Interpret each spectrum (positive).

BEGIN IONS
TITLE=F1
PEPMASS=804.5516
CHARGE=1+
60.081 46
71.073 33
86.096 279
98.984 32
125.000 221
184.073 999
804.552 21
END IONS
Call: PC 38:7, C46H78NO8P, [M+H]+; phosphatidylcholine by its class-specific fragments. Retention time: 661 s. Energy setting: 40.
Fragment ions: 804.552 precursor; 86.096 C5H12N+; 60.081 C3H10N+

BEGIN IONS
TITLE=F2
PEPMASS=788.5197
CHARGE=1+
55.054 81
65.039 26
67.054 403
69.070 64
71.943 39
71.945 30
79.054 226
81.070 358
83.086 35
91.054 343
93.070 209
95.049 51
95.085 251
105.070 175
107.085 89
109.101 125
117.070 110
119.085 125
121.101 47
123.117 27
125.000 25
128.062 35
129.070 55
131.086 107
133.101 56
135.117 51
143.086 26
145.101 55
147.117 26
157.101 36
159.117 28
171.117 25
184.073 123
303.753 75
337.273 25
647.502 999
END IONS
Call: The ion is C45H75NO8P+. Likely class: Glycerophospholipids. Retention time: 667 s. Energy setting: 40.
Fragment ions: 647.502 C43H67O4+; 145.101 C11H13+; 135.117 C10H15+; 133.101 C10H13+; 131.086 C10H11+; 129.070 C10H9+; 121.101 C9H13+; 119.085 C9H11+; 117.070 C9H9+; 109.101 C8H13+; 107.085 C8H11+; 105.070 C8H9+; 95.085 C7H11+; 95.049 C6H7O+; 93.070 C7H9+; 91.054 C7H7+; 81.070 C6H9+; 79.054 C6H7+; 69.070 C5H9+; 67.054 C5H7+; 55.054 C4H7+

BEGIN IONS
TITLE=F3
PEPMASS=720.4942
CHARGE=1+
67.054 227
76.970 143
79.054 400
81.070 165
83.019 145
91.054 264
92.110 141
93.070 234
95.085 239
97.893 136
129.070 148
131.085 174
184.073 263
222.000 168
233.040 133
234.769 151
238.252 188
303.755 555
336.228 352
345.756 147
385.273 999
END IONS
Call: The ion is C41H71NO7P+. Likely class: Glycerophospholipids. Retention time: 667 s. Energy setting: 40.
Fragment ions: 131.085 C10H11+; 129.070 C10H9+; 95.085 C7H11+; 93.070 C7H9+; 91.054 C7H7+; 81.070 C6H9+; 79.054 C6H7+; 67.054 C5H7+

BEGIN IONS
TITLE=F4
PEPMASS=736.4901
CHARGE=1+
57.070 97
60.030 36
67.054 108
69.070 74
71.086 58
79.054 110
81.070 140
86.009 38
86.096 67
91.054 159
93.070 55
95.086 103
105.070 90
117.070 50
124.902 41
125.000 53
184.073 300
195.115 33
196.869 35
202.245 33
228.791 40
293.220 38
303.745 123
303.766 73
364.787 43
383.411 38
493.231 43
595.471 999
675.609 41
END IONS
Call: The ion is C41H71NO8P+. Likely class: Glycerophospholipids. Retention time: 657 s. Energy setting: 40.
Fragment ions: 595.471 C39H63O4+; 117.070 C9H9+; 105.070 C8H9+; 95.086 C7H11+; 93.070 C7H9+; 91.054 C7H7+; 86.096 C5H12N+; 81.070 C6H9+; 79.054 C6H7+; 71.086 C5H11+; 69.070 C5H9+; 67.054 C5H7+; 57.070 C4H9+

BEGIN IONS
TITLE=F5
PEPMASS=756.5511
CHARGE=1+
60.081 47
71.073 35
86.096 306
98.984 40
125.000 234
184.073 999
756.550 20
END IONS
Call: Lipid: PC 34:3 (C42H78NO8P, [M+H]+). Retention time: 671 s. Energy setting: 40.
Fragment ions: 756.550 precursor; 98.984 H4O4P+; 86.096 C5H12N+; 60.081 C3H10N+

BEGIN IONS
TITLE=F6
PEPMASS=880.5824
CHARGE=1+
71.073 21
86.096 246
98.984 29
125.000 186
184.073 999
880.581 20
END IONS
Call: [M+H]+ of PC 44:11, C52H82NO8P (rule-based lipid annotation). Retention time: 665 s. Energy setting: 40.
Fragment ions: 880.581 precursor; 86.096 C5H12N+

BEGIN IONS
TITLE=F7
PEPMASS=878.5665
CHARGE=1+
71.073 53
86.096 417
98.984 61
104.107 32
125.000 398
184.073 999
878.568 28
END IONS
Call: Fragments are those of a phosphatidylcholine. Mass fits PC 44:12, C52H80NO8P, as [M+H]+. Retention time: 659 s. Energy setting: 40.
Fragment ions: 878.568 precursor; 98.984 H4O4P+; 86.096 C5H12N+

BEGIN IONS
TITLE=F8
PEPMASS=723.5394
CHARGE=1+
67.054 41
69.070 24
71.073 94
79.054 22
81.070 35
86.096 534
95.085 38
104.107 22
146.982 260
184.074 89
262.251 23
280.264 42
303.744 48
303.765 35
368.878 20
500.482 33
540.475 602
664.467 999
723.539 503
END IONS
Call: C39H77N2NaO6P+; most likely C39H77N2O6P as [M+Na]+. No structure assigned. Likely class: Sphingolipids. Retention time: 660 s. Energy setting: 40.
Fragment ions: 723.539 precursor; 664.467 C36H68NNaO6P+; 280.264 C18H34NO+; 146.982 C2H5NaO4P+; 86.096 C5H12N+; 67.054 C5H7+

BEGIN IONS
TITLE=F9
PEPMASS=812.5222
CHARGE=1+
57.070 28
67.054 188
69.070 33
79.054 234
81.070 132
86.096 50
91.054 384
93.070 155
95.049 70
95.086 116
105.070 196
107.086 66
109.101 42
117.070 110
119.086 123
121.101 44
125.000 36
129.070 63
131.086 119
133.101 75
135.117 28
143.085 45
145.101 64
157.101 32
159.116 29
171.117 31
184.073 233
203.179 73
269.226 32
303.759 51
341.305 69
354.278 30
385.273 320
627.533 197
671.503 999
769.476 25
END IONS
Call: The ion is C47H75NO8P+. Likely class: Glycerophospholipids. Retention time: 660 s. Energy setting: 40.
Fragment ions: 671.503 C45H67O4+; 627.533 C41H71O4+; 341.305 C21H41O3+; 203.179 C15H23+; 145.101 C11H13+; 143.085 C11H11+; 133.101 C10H13+; 131.086 C10H11+; 129.070 C10H9+; 121.101 C9H13+; 119.086 C9H11+; 117.070 C9H9+; 109.101 C8H13+; 107.086 C8H11+; 105.070 C8H9+; 95.086 C7H11+; 95.049 C6H7O+; 93.070 C7H9+; 91.054 C7H7+; 86.096 C5H12N+; 81.070 C6H9+; 79.054 C6H7+; 67.054 C5H7+

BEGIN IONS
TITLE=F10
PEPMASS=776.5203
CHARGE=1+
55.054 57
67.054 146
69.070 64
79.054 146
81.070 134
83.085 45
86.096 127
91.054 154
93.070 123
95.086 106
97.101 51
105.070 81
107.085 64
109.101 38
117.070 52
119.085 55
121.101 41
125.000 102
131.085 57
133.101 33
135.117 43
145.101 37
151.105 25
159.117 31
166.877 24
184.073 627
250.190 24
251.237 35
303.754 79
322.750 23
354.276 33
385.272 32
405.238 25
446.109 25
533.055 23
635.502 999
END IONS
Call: The ion is C44H75NO8P+. Likely class: Glycerophospholipids. Retention time: 673 s. Energy setting: 40.
Fragment ions: 635.502 C42H67O4+; 135.117 C10H15+; 131.085 C10H11+; 121.101 C9H13+; 119.085 C9H11+; 117.070 C9H9+; 107.085 C8H11+; 105.070 C8H9+; 97.101 C7H13+; 95.086 C7H11+; 93.070 C7H9+; 91.054 C7H7+; 86.096 C5H12N+; 83.085 C6H11+; 81.070 C6H9+; 79.054 C6H7+; 69.070 C5H9+; 67.054 C5H7+; 55.054 C4H7+

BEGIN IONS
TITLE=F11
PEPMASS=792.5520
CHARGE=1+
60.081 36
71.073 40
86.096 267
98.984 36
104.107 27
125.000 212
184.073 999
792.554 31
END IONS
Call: The ion is C45H79NO8P+. Likely class: Glycerophospholipids. Retention time: 674 s. Energy setting: 40.
Fragment ions: 792.554 precursor; 86.096 C5H12N+

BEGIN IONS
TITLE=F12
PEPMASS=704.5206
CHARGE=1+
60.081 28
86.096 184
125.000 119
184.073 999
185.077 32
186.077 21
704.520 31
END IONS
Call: [M+H]+ of PC 30:1, C38H74NO8P (rule-based lipid annotation). Retention time: 662 s. Energy setting: 40.
Fragment ions: 704.520 precursor; 86.096 C5H12N+

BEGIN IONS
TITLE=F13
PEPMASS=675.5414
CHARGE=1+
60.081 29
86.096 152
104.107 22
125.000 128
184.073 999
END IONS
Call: Fragments are those of a sphingomyelin. Mass fits SM 32:1;O2, C37H75N2O6P, as [M+H]+. Retention time: 658 s. Energy setting: 40.
Fragment ions: 86.096 C5H12N+

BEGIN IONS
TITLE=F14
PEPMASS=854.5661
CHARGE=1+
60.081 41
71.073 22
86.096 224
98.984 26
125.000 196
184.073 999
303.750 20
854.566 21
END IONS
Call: Lipid: PC 42:10 (C50H80NO8P, [M+H]+). Retention time: 664 s. Energy setting: 40.
Fragment ions: 854.566 precursor; 86.096 C5H12N+; 60.081 C3H10N+

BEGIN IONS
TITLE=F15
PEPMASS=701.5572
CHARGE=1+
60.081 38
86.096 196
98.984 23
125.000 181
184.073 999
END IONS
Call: [M+H]+ of SM 34:2;O2, C39H77N2O6P (rule-based lipid annotation). Retention time: 659 s. Energy setting: 40.
Fragment ions: 86.096 C5H12N+

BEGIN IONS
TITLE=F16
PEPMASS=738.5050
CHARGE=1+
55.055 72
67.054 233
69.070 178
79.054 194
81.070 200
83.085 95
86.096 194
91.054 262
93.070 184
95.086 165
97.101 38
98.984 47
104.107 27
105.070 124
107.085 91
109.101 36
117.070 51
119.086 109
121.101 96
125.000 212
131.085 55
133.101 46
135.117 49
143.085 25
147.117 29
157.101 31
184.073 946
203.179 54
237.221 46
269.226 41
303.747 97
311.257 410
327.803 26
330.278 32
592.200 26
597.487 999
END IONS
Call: The ion is C41H73NO8P+. Likely class: Glycerophospholipids. Retention time: 664 s. Energy setting: 40.
Fragment ions: 597.487 C39H65O4+; 311.257 C19H35O3+; 269.226 C20H29+; 237.221 C16H29O+; 203.179 C15H23+; 135.117 C10H15+; 133.101 C10H13+; 131.085 C10H11+; 121.101 C9H13+; 119.086 C9H11+; 117.070 C9H9+; 107.085 C8H11+; 105.070 C8H9+; 98.984 H4O4P+; 95.086 C7H11+; 93.070 C7H9+; 91.054 C7H7+; 86.096 C5H12N+; 83.085 C6H11+; 81.070 C6H9+; 79.054 C6H7+; 69.070 C5H9+; 67.054 C5H7+; 55.055 C4H7+

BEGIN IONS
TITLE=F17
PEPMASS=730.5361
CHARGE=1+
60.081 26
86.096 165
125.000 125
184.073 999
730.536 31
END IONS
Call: Level 3: PC 32:2 | C40H76NO8P | [M+H]+. Retention time: 666 s. Energy setting: 40.
Fragment ions: 730.536 precursor; 86.096 C5H12N+

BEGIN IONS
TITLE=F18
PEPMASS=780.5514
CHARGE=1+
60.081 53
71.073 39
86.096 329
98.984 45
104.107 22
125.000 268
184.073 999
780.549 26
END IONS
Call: Fragments are those of a phosphatidylcholine. Mass fits PC 36:5, C44H78NO8P, as [M+H]+. Sum composition; the individual chains are not resolved. Retention time: 664 s. Energy setting: 40.
Fragment ions: 780.549 precursor; 98.984 H4O4P+; 86.096 C5H12N+; 60.081 C3H10N+

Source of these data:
Organism: Homo sapiens
Acquired on: Thermo Q Exactive HF-X Orbitrap
Method: reversed phase C18, positive mode
Material: monocytes (cultured cells)
Treatment: beta-glucan
Sample metadata: chromatography: Reversed phase; ACQUITY UPLC BEH C18 (100 x 2.1mm,1.7um); sample source: Cultured cells
Project: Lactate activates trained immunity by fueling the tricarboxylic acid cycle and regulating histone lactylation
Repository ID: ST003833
